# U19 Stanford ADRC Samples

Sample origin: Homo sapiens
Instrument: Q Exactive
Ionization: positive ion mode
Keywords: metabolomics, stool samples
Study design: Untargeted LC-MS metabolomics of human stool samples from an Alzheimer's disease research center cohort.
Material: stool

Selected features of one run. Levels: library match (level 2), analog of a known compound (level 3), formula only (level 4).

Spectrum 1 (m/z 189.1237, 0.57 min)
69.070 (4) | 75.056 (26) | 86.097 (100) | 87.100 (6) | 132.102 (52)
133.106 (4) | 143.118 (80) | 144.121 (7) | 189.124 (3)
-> C8H17N2O3+; most likely C8H16N2O3 as [M+H]+. No structure assigned.
Chance of each structure for C8H16N2O3 [M+H]+: Gly-Ile, CCC(C)C(NC(=O)CN)C(=O)O, p=15%; Gly-Leu, CC(C)CC(NC(=O)CN)C(=O)O, p=12%; none of these, p=73%
Annotated peaks: 189.124 C8H17N2O3+ (precursor); 143.118 C7H15N2O+ (loss of CH2O2); 132.102 C6H14NO2+ (loss of C2H3NO); 86.097 C5H12N+; 75.056 C2H7N2O+

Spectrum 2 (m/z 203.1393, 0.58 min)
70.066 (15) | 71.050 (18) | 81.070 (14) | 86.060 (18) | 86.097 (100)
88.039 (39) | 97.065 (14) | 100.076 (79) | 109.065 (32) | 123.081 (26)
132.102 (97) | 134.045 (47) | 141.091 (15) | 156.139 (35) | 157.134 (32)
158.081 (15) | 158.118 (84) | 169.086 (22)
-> C9H19N2O3+; most likely C9H18N2O3 as [M+H]+. No structure assigned.
Chance of each structure for C9H18N2O3 [M+H]+: Ala-Leu, CC(C)CC(NC(=O)C(C)N)C(=O)O, p=11%; Ala-Ile, CCC(C)C(NC(=O)C(C)N)C(=O)O, p=8%; none of these, p=81%
Annotated peaks: 158.118 C8H16NO2+ (loss of CH3NO); 158.081 C7H12NO3+ (loss of C2H7N); 157.134 C8H17N2O+ (loss of CH2O2); 141.091 C8H13O2+ (loss of CH6N2O); 132.102 C6H14NO2+ (loss of C3H5NO); 123.081 C8H11O+ (loss of CH8N2O2); 109.065 C7H9O+ (loss of C2H10N2O2); 100.076 C5H10NO+; 97.065 C6H9O+; 88.039 C3H6NO2+; 86.097 C5H12N+; 86.060 C4H8NO+; 81.070 C6H9+; 71.050 C4H7O+; 70.066 C4H8N+

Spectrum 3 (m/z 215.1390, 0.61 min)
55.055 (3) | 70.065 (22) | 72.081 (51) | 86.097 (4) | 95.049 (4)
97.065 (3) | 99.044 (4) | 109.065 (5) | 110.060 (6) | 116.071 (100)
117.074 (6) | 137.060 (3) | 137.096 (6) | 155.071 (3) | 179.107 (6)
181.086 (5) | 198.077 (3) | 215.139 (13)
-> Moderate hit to Valylproline, CC(C)C(N)C(=O)N1CCCC1C(=O)O; C10H18N2O3 as [M+H]+. The formula is firmer than the structure.
Annotated peaks: 215.139 C10H19N2O3+ (precursor); 116.071 C5H10NO2+ (loss of C5H9NO); 86.097 C5H12N+; 72.081 C4H10N+; 70.065 C4H8N+; 55.055 C4H7+

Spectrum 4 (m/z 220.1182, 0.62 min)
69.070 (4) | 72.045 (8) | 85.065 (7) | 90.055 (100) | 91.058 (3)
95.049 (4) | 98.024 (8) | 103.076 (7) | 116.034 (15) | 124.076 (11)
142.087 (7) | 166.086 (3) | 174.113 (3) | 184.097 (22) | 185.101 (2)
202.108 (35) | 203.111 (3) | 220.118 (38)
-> pantothenic acid, C9H17NO5, [M+H]+, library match (level 2). SMILES CC(C)(CO)C(O)C(=O)NCCC(=O)O.
Annotated peaks: 220.118 C9H18NO5+ (precursor); 202.108 C9H16NO4+ (loss of H2O); 184.097 C9H14NO3+ (loss of 2 H2O); 174.113 C8H16NO3+ (loss of CH2O2); 166.086 C9H12NO2+ (loss of 3 H2O); 142.087 C7H12NO2+ (loss of C2H6O3); 124.076 C7H10NO+ (loss of C2H8O4); 116.034 C4H6NO3+; 103.076 C5H11O2+; 98.024 C4H4NO2+; 95.049 C6H7O+; 90.055 C3H8NO2+; 85.065 C5H9O+; 72.045 C3H6NO+; 69.070 C5H9+

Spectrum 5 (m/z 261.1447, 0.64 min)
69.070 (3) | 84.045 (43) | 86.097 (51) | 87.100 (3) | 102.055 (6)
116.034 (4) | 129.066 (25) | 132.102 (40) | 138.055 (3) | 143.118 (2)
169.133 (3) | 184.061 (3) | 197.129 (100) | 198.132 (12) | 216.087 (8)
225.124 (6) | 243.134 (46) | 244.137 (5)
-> C11H21N2O5+; most likely C11H20N2O5 as [M+H]+. No structure assigned. Class: Carboxylic acids and derivatives.
Chance of each structure for C11H20N2O5 [M+H]+: glutamylisoleucine, CCC(C)C(NC(=O)C(N)CCC(=O)O)C(=O)O, p=43%; Glu-Leu, CC(C)CC(NC(=O)C(N)CCC(=O)O)C(=O)O, p=3%; gamma-Glu-Ile, CCC(C)C(NC(=O)CCC(N)C(=O)O)C(=O)O, p=3%; none of these, p=51%
Annotated peaks: 243.134 C11H19N2O4+ (loss of H2O); 225.124 C11H17N2O3+ (loss of 2 H2O); 216.087 C9H14NO5+ (loss of C2H7N); 197.129 C10H17N2O2+ (loss of CH2O2 + H2O); 132.102 C6H14NO2+; 129.066 C5H9N2O2+; 102.055 C4H8NO2+; 86.097 C5H12N+; 84.045 C4H6NO+

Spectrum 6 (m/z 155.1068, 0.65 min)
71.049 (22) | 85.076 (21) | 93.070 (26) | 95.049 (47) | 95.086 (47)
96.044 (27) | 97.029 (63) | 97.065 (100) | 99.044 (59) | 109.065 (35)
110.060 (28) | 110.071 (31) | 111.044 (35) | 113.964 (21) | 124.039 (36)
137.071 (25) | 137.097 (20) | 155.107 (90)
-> The ion is C9H15O2+.
Chance of each structure for C9H14O2 [M+H]+: 5-pentyl-3H-furan-2-one, CCCCCC1=CCC(=O)O1, p=24%; 1-[(1R,2S,6S)-7-oxabicyclo[4.1.0]heptan-2-yl]propan-2-one, CC(=O)CC1CCCC2OC12, p=6%; 3-pentyl-3H-furan-2-one, CCCCCC1C=COC1=O (in silico), p=3%; none of these, p=67%
Annotated peaks: 155.107 C9H15O2+ (precursor); 137.097 C9H13O+ (loss of H2O); 111.044 C6H7O2+ (loss of C3H8); 109.065 C7H9O+ (loss of C2H6O); 99.044 C5H7O2+ (loss of C4H8); 97.065 C6H9O+ (loss of C3H6O); 97.029 C5H5O2+ (loss of C4H10); 95.086 C7H11+ (loss of C2H4O2); 95.049 C6H7O+ (loss of C3H8O); 93.070 C7H9+ (loss of C2H6O2); 71.049 C4H7O+ (loss of C5H8O)

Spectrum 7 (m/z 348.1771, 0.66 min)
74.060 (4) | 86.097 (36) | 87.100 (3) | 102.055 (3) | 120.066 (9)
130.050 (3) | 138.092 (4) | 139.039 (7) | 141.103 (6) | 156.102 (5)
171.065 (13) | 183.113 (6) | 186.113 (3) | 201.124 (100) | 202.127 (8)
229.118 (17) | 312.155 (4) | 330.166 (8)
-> C14H26N3O7+; most likely C14H25N3O7 as [M+H]+. No structure assigned.
Chance of each structure for C14H25N3O7 [M+H]+: Asp-Leu-Thr, CC(C)CC(NC(=O)C(N)CC(=O)O)C(=O)NC(C(=O)O)C(C)O, p=19%; Asp-Ile-Thr, CCC(C)C(NC(=O)C(N)CC(=O)O)C(=O)NC(C(=O)O)C(C)O, p=13%; none of these, p=68%
Annotated peaks: 330.166 C14H24N3O6+ (loss of H2O); 229.118 C10H17N2O4+; 201.124 C9H17N2O3+; 183.113 C9H15N2O2+; 171.065 C8H11O4+; 156.102 C8H14NO2+; 141.103 C7H13N2O+; 139.039 C7H7O3+; 138.092 C8H12NO+; 120.066 C4H10NO3+; 86.097 C5H12N+

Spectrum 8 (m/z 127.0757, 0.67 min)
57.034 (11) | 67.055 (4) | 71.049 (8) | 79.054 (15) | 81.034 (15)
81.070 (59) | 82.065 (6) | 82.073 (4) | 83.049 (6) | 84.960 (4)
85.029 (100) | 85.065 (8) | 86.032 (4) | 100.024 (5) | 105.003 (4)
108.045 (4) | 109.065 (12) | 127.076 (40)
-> The ion is C7H11O2+.
Annotated peaks: 127.076 C7H11O2+ (precursor); 109.065 C7H9O+ (loss of H2O); 85.065 C5H9O+ (loss of C2H2O); 85.029 C4H5O2+ (loss of C3H6); 83.049 C5H7O+ (loss of C2H4O); 81.070 C6H9+ (loss of CH2O2); 81.034 C5H5O+ (loss of C2H6O); 79.054 C6H7+ (loss of CH4O2); 71.049 C4H7O+ (loss of C3H4O); 67.055 C5H7+ (loss of C2H4O2); 57.034 C3H5O+ (loss of C4H6O)

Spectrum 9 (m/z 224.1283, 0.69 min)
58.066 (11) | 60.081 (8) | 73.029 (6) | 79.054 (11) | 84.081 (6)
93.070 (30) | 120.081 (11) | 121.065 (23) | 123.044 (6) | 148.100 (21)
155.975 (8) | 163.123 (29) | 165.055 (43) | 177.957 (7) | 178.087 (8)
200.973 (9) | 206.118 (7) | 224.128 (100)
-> The ion is C12H18NO3+.
Annotated peaks: 224.128 C12H18NO3+ (precursor); 206.118 C12H16NO2+ (loss of H2O); 178.087 C10H12NO2+ (loss of C2H6O); 165.055 C9H9O3+ (loss of C3H9N); 123.044 C7H7O2+; 121.065 C8H9O+; 120.081 C8H10N+; 93.070 C7H9+; 84.081 C5H10N+; 79.054 C6H7+; 73.029 C3H5O2+; 60.081 C3H10N+; 58.066 C3H8N+

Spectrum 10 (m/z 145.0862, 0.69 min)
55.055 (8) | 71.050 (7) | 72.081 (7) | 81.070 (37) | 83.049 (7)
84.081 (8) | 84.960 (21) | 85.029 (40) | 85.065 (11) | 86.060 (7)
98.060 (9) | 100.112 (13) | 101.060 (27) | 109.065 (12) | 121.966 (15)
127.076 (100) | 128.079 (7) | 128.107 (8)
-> C7H13O3+; most likely C7H12O3 as [M+H]+. No structure assigned.
Annotated peaks: 127.076 C7H11O2+ (loss of H2O); 109.065 C7H9O+ (loss of 2 H2O); 101.060 C5H9O2+ (loss of C2H4O); 85.065 C5H9O+ (loss of C2H4O2); 85.029 C4H5O2+ (loss of C3H8O); 83.049 C5H7O+ (loss of C2H6O2); 81.070 C6H9+ (loss of CH2O2 + H2O); 71.050 C4H7O+ (loss of C3H6O2); 55.055 C4H7+ (loss of C3H6O3)

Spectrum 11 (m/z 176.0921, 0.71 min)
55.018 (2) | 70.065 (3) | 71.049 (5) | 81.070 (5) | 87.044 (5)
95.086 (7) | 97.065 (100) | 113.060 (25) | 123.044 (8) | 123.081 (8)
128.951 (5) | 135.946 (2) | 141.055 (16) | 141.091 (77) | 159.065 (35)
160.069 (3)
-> The ion is C7H14NO4+.
Annotated peaks: 159.065 C7H11O4+ (loss of NH3); 141.055 C7H9O3+ (loss of H2O + NH3); 123.044 C7H7O2+ (loss of 2 H2O + NH3); 113.060 C6H9O2+ (loss of CH5NO2); 97.065 C6H9O+ (loss of CH5NO3); 87.044 C4H7O2+ (loss of C3H7NO2); 81.070 C6H9+ (loss of CH5NO4); 71.049 C4H7O+

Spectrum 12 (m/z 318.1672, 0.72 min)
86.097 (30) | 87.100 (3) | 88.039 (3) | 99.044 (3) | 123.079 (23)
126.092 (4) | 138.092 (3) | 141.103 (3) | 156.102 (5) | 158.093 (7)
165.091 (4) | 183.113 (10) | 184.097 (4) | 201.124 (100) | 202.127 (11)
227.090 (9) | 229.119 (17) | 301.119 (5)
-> C13H24N3O6+; most likely C13H23N3O6 as [M+H]+. No structure assigned.
Chance of each structure for C13H23N3O6 [M+H]+: Asp-Ile-Ala, CCC(C)C(NC(=O)C(N)CC(=O)O)C(=O)NC(C)C(=O)O, p=12%; Asp-Leu-Ala, CC(C)CC(NC(=O)C(N)CC(=O)O)C(=O)NC(C)C(=O)O, p=11%; none of these, p=77%
Annotated peaks: 229.119 C10H17N2O4+ (loss of C3H7NO2); 201.124 C9H17N2O3+; 183.113 C9H15N2O2+; 158.093 C6H12N3O2+; 156.102 C8H14NO2+; 123.079 C6H9N3+•; 86.097 C5H12N+

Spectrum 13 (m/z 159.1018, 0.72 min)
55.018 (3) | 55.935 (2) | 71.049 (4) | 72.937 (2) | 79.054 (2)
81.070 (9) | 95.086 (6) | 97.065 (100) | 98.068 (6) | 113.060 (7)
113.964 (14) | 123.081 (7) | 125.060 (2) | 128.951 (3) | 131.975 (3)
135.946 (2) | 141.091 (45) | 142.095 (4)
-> C8H15O3+; most likely C8H14O3 as [M+H]+. No structure assigned.
Annotated peaks: 141.091 C8H13O2+ (loss of H2O); 123.081 C8H11O+ (loss of 2 H2O); 113.060 C6H9O2+ (loss of C2H6O); 97.065 C6H9O+ (loss of C2H6O2); 95.086 C7H11+ (loss of CH2O2 + H2O); 81.070 C6H9+ (loss of C2H6O3); 71.049 C4H7O+ (loss of C4H8O2)

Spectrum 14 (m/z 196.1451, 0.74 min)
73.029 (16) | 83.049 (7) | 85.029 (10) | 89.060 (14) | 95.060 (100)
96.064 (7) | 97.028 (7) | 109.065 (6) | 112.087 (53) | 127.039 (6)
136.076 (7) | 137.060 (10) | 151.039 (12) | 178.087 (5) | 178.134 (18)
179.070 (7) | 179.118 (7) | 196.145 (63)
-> C10H18N3O+; most likely C10H17N3O as [M+H]+. No structure assigned.
Annotated peaks: 196.145 C10H18N3O+ (precursor); 179.118 C10H15N2O+ (loss of NH3); 178.134 C10H16N3+ (loss of H2O); 136.076 C8H10NO+ (loss of C2H8N2); 112.087 C5H10N3+ (loss of C5H8O); 109.065 C7H9O+ (loss of C3H9N3); 95.060 C5H7N2+; 83.049 C5H7O+

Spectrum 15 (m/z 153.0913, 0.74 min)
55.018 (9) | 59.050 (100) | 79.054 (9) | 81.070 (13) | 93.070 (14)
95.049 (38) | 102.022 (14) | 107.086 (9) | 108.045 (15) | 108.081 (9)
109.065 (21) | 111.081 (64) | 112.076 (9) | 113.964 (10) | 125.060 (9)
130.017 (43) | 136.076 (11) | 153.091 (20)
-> The ion is C9H13O2+.
Annotated peaks: 153.091 C9H13O2+ (precursor); 125.060 C7H9O2+ (loss of C2H4); 111.081 C7H11O+ (loss of C2H2O); 109.065 C7H9O+ (loss of C2H4O); 107.086 C8H11+ (loss of CH2O2); 95.049 C6H7O+ (loss of C3H6O); 93.070 C7H9+ (loss of C2H4O2); 81.070 C6H9+ (loss of C3H4O2); 79.054 C6H7+ (loss of C3H6O2); 59.050 C3H7O+ (loss of C6H6O); 55.018 C3H3O+ (loss of C6H10O)

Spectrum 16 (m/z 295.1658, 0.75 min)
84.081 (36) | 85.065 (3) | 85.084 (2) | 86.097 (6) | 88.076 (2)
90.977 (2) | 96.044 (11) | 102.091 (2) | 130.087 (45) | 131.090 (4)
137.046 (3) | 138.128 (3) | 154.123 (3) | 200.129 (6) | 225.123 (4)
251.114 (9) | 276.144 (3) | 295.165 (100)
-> The ion is C15H23N2O4+.
Annotated peaks: 295.165 C15H23N2O4+ (precursor); 225.123 C11H17N2O3+ (loss of C4H6O); 200.129 C10H18NO3+ (loss of C5H5NO); 154.123 C9H16NO+; 138.128 C9H16N+; 130.087 C6H12NO2+; 102.091 C5H12NO+; 96.044 C5H6NO+; 88.076 C4H10NO+; 86.097 C5H12N+; 85.065 C5H9O+; 84.081 C5H10N+

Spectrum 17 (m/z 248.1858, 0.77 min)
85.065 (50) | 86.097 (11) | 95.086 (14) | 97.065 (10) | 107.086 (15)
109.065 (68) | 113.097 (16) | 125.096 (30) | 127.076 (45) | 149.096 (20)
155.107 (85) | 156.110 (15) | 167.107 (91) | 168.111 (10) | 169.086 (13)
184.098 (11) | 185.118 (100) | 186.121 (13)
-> C12H26NO4+; most likely C12H22O4 as [M+NH4]+. No structure assigned.
Annotated peaks: 185.118 C10H17O3+ (loss of C2H9NO); 167.107 C10H15O2+ (loss of C2H11NO2); 155.107 C9H15O2+ (loss of C3H11NO2); 149.096 C10H13O+ (loss of C2H13NO3); 127.076 C7H11O2+; 125.096 C8H13O+; 113.097 C7H13O+; 109.065 C7H9O+; 107.086 C8H11+; 97.065 C6H9O+; 95.086 C7H11+; 85.065 C5H9O+

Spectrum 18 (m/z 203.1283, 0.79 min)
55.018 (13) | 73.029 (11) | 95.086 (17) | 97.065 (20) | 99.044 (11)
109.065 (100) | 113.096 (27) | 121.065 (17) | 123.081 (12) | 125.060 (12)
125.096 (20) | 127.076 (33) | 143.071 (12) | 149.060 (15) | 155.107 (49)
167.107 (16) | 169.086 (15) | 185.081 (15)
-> C10H19O4+; most likely C10H18O4 as [M+H]+. No structure assigned.
Annotated peaks: 169.086 C9H13O3+ (loss of CH6O); 167.107 C10H15O2+ (loss of 2 H2O); 155.107 C9H15O2+ (loss of CH4O2); 143.071 C7H11O3+ (loss of C3H8O); 127.076 C7H11O2+ (loss of C3H8O2); 125.096 C8H13O+ (loss of C2H6O3); 125.060 C7H9O2+ (loss of C3H10O2); 123.081 C8H11O+ (loss of C2H8O3); 121.065 C8H9O+ (loss of C2H10O3); 113.096 C7H13O+ (loss of C3H6O3); 109.065 C7H9O+ (loss of C3H10O3); 99.044 C5H7O2+; 97.065 C6H9O+; 95.086 C7H11+; 73.029 C3H5O2+; 55.018 C3H3O+

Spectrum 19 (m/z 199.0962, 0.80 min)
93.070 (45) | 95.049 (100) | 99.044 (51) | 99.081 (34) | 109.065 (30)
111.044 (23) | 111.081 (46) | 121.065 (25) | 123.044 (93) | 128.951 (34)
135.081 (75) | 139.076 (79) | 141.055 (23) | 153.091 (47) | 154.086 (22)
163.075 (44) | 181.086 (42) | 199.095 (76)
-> No annotation.

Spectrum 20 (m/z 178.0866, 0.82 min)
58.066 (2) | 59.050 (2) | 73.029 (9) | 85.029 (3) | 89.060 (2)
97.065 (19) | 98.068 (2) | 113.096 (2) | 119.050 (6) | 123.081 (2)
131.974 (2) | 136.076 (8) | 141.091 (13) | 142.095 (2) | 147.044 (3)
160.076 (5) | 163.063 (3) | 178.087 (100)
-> The ion is C10H12NO2+.
Annotated peaks: 178.087 C10H12NO2+ (precursor); 163.063 C9H9NO2+•; 160.076 C10H10NO+ (loss of H2O); 147.044 C9H7O2+ (loss of CH5N); 136.076 C8H10NO+ (loss of C2H2O); 123.081 C8H11O+ (loss of C2HNO); 119.050 C8H7O+ (loss of C2H5NO); 97.065 C6H9O+ (loss of C4H3NO); 85.029 C4H5O2+ (loss of C6H7N); 73.029 C3H5O2+; 59.050 C3H7O+; 58.066 C3H8N+

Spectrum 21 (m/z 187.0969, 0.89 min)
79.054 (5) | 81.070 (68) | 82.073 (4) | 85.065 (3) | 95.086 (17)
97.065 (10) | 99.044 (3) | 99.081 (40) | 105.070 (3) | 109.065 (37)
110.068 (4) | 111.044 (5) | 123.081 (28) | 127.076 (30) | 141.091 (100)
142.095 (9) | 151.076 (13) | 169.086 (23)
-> The ion is C9H15O4+.
Annotated peaks: 169.086 C9H13O3+ (loss of H2O); 151.076 C9H11O2+ (loss of 2 H2O); 141.091 C8H13O2+ (loss of CH2O2); 127.076 C7H11O2+ (loss of C2H4O2); 123.081 C8H11O+ (loss of CH2O2 + H2O); 111.044 C6H7O2+ (loss of C3H8O2); 109.065 C7H9O+ (loss of C2H6O3); 99.081 C6H11O+ (loss of C3H4O3); 97.065 C6H9O+ (loss of C3H6O3); 95.086 C7H11+ (loss of C2H4O4); 81.070 C6H9+; 79.054 C6H7+

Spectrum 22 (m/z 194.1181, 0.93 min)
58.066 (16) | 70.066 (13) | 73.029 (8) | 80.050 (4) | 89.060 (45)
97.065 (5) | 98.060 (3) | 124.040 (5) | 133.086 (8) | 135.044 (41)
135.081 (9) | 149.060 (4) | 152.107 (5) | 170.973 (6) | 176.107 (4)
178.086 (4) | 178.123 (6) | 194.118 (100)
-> The ion is C11H16NO2+.
Annotated peaks: 194.118 C11H16NO2+ (precursor); 178.086 C10H12NO2+ (loss of CH4); 176.107 C11H14NO+ (loss of H2O); 152.107 C9H14NO+ (loss of C2H2O); 149.060 C9H9O2+ (loss of C2H7N); 135.081 C9H11O+ (loss of C2H5NO); 135.044 C8H7O2+ (loss of C3H9N); 124.040 C6H6NO2+ (loss of C5H10); 98.060 C5H8NO+ (loss of C6H8O); 97.065 C6H9O+ (loss of C5H7NO); 80.050 C5H6N+; 73.029 C3H5O2+; 70.066 C4H8N+; 58.066 C3H8N+

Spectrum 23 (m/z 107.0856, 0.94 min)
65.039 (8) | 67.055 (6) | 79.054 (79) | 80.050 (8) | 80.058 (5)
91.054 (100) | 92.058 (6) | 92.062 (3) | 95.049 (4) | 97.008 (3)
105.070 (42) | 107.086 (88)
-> The ion is C8H11+.
Annotated peaks: 107.086 C8H11+ (precursor); 91.054 C7H7+ (loss of CH4); 79.054 C6H7+ (loss of C2H4); 67.055 C5H7+ (loss of C3H4); 65.039 C5H5+ (loss of C3H6)

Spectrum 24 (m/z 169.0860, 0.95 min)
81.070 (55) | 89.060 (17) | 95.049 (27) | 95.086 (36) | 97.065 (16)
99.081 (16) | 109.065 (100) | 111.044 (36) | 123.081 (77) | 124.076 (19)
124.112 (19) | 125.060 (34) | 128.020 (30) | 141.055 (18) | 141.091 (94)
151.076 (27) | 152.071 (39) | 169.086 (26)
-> The ion is C9H13O3+.
Annotated peaks: 169.086 C9H13O3+ (precursor); 151.076 C9H11O2+ (loss of H2O); 141.091 C8H13O2+ (loss of CO); 141.055 C7H9O3+ (loss of C2H4); 125.060 C7H9O2+ (loss of C2H4O); 123.081 C8H11O+ (loss of CH2O2); 111.044 C6H7O2+ (loss of C3H6O); 109.065 C7H9O+ (loss of C2H4O2); 99.081 C6H11O+ (loss of C3H2O2); 97.065 C6H9O+ (loss of C3H4O2); 95.086 C7H11+ (loss of C2H2O3); 95.049 C6H7O+ (loss of C3H6O2); 89.060 C4H9O2+ (loss of C5H4O); 81.070 C6H9+ (loss of C3H4O3)

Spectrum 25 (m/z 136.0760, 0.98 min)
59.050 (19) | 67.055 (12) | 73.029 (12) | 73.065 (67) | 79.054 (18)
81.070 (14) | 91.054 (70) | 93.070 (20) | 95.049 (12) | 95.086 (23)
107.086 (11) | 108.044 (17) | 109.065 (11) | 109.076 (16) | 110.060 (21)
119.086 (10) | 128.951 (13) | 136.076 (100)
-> The ion is C8H10NO+.
Annotated peaks: 136.076 C8H10NO+ (precursor); 110.060 C6H8NO+ (loss of C2H2); 109.065 C7H9O+ (loss of HCN); 108.044 C6H6NO+ (loss of C2H4); 95.049 C6H7O+ (loss of C2H3N); 93.070 C7H9+ (loss of HNCO); 91.054 C7H7+ (loss of CH3NO); 81.070 C6H9+ (loss of C2HNO); 79.054 C6H7+ (loss of C2H3NO); 67.055 C5H7+ (loss of C3H3NO); 59.050 C3H7O+ (loss of C5H3N)

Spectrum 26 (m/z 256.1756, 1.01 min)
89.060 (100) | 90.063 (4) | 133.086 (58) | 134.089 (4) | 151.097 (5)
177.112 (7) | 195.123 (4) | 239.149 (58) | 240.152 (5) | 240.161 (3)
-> C10H22O6, seen as [M+NH4]+; assigned to pentaethylene glycol, OCCOCCOCCOCCOCCO.
Chance of each structure for C10H22O6 [M+NH4]+: pentaethylene glycol, OCCOCCOCCOCCOCCO, p=91%; none of these, p=9%
Annotated peaks: 239.149 C10H23O6+ (loss of NH3); 177.112 C8H17O4+ (loss of C2H9NO2); 151.097 C6H15O4+; 133.086 C6H13O3+; 89.060 C4H9O2+

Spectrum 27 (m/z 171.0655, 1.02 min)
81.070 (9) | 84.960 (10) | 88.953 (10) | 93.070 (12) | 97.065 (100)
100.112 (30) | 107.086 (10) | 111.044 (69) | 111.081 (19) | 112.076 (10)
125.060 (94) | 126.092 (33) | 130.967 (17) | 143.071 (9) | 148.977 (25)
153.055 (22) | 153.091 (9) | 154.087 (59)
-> C8H11O4+; most likely C8H10O4 as [M+H]+. No structure assigned.
Annotated peaks: 153.055 C8H9O3+ (loss of H2O); 143.071 C7H11O3+ (loss of CO); 125.060 C7H9O2+ (loss of CH2O2); 111.044 C6H7O2+ (loss of C2H4O2); 97.065 C6H9O+ (loss of C2H2O3); 93.070 C7H9+ (loss of CH2O4); 81.070 C6H9+ (loss of C2H2O4)

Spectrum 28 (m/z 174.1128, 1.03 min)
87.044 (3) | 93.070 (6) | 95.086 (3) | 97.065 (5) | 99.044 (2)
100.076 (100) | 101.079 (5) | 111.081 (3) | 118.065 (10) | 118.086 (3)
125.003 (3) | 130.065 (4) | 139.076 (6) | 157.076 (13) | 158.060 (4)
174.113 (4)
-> C8H16NO3+; most likely C8H15NO3 as [M+H]+. No structure assigned.
Annotated peaks: 174.113 C8H16NO3+ (precursor); 139.076 C8H11O2+ (loss of H2O + NH3); 100.076 C5H10NO+ (loss of C3H6O2); 97.065 C6H9O+ (loss of C2H7NO2); 93.070 C7H9+ (loss of CH7NO3)

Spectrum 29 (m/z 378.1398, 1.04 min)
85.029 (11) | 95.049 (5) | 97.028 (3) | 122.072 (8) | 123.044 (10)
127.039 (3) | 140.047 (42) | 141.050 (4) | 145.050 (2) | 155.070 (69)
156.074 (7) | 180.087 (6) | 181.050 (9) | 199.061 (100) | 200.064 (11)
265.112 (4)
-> [M+NH4]+ of C15H20O10: Glucosyringic acid, COc1cc(C(=O)O)cc(OC)c1OC1OC(CO)C(O)C(O)C1O, or an isomer much like it.
Chance of each structure for C15H20O10 [M+NH4]+: Glucosyringic acid, COc1cc(C(=O)O)cc(OC)c1OC1OC(CO)C(O)C(O)C1O, p=40%; Benzoic acid + 1O, 2MeO, O-Hex, COc1cc(C(=O)OC2OC(CO)C(O)C(O)C2O)cc(OC)c1O, p=12%; none of these, p=48%
Annotated peaks: 199.061 C9H11O5+; 181.050 C9H9O4+; 180.087 C6H14NO5+; 155.070 C8H11O3+; 140.047 C7H8O3+•; 123.044 C7H7O2+; 95.049 C6H7O+; 85.029 C4H5O2+
